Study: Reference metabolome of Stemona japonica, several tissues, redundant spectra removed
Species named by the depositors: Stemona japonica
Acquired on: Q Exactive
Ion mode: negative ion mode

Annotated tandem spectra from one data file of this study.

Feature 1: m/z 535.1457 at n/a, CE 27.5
strong (over 20%) | 167.0349 [C8H7O4-] 152.0115 [C7H4O4-•] 367.1031 [C17H19O9-] 108.0217 [C6H4O2-•] 205.0504 [C11H9O4-] 190.0271 [C10H6O4-•]
weak (up to 20%) | 353.0875 [C16H17O9-] 123.0453 [C7H7O2-] 175.0035 535.1434 [C25H27O13- precursor] 223.0609 [C11H11O5-] 164.0479 149.0245 [C8H5O3-] 191.0350 [C10H7O4-] 166.0266 176.0117 59.0138 181.0509 71.0137 209.0451
Result: Composition C25H27O13-; not identified further.

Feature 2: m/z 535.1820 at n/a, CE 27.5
strong (over 20%) | 271.0974 [C16H15O4-] 59.0138 [C2H3O2-]
weak (up to 20%) | 255.0661 [C15H11O4-] 240.0428 123.0452 [C7H7O2-] 289.1078 [C16H17O5-] 256.0733 241.0501 197.0603 331.1185 272.1018
Result: Likely formula C26H32O12 ([M-H]-, ion C26H31O12-).

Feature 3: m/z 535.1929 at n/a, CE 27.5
strong (over 20%) | 503.1672 [C24H27N2O10-] 132.0456 [C8H6NO-] 59.0138 [C2H3O2-]
weak (up to 20%) | 134.0612 [C8H8NO-] 459.1771 [C23H27N2O8-] 279.1136 [C17H15N2O2-] 535.1879 [C25H31N2O11- precursor] 71.0138 [C3H3O2-] 89.0245 [C3H5O3-] 101.0244 [C4H5O3-] 116.9287 323.1036 [C18H15N2O4-] 176.0352 [C9H6NO3-] 113.0244 [C5H5O3-] 251.1186 [C16H15N2O-] 435.1774 [C21H27N2O8-] 119.0350 [C4H7O4-] 504.1726 85.0296 108.0457 295.1081 158.0608
Result: Likely formula C25H32N2O11 ([M-H]-, ion C25H31N2O11-).

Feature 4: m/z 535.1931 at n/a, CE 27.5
strong (over 20%) | 503.1670 [C24H27N2O10-] 59.0138 [C2H3O2-] 132.0455 [C8H6NO-] 89.0244 [C3H5O3-] 71.0138 [C3H3O2-] 134.0612 [C8H8NO-]
weak (up to 20%) | 101.0244 [C4H5O3-] 279.1136 [C17H15N2O2-] 459.1773 [C23H27N2O8-] 535.1927 [C25H31N2O11- precursor] 113.0245 [C5H5O3-] 119.0350 [C4H7O4-] 323.1036 [C18H15N2O4-] 176.0350 [C9H6NO3-] 517.1828 [C25H29N2O10-] 85.0295 [C4H5O2-] 251.1192 [C16H15N2O-] 435.1770 [C21H27N2O8-] 190.0507 [C10H8NO3-] 504.1703 158.0611 295.1074
Result: Likely formula C25H32N2O11 ([M-H]-, ion C25H31N2O11-).

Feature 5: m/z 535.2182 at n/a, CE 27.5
strong (over 20%) | 241.1234 [C16H17O2-] 89.0245 [C3H5O3-] 535.2183 [C27H35O11- precursor] 59.0138 [C2H3O2-] 71.0138 [C3H3O2-] 293.0879 [C11H17O9-] 125.0245 [C6H5O3-] 233.0666 [C9H13O7-]
weak (up to 20%) | 150.0687 [C9H10O2-•] 99.0089 [C4H3O3-] 101.0245 [C4H5O3-] 149.0456 [C5H9O5-] 97.0296 [C5H5O2-] 73.0295 [C3H5O2-] 131.0351 [C5H7O4-] 115.0403 [C5H7O3-] 191.0565 [C7H11O6-] 69.0346 [C4H5O-] 85.0296 [C4H5O2-] 113.0246 [C5H5O3-] 83.0139 [C4H3O2-] 81.0345 [C5H5O-]
Result: Composition C27H35O11-; not identified further.
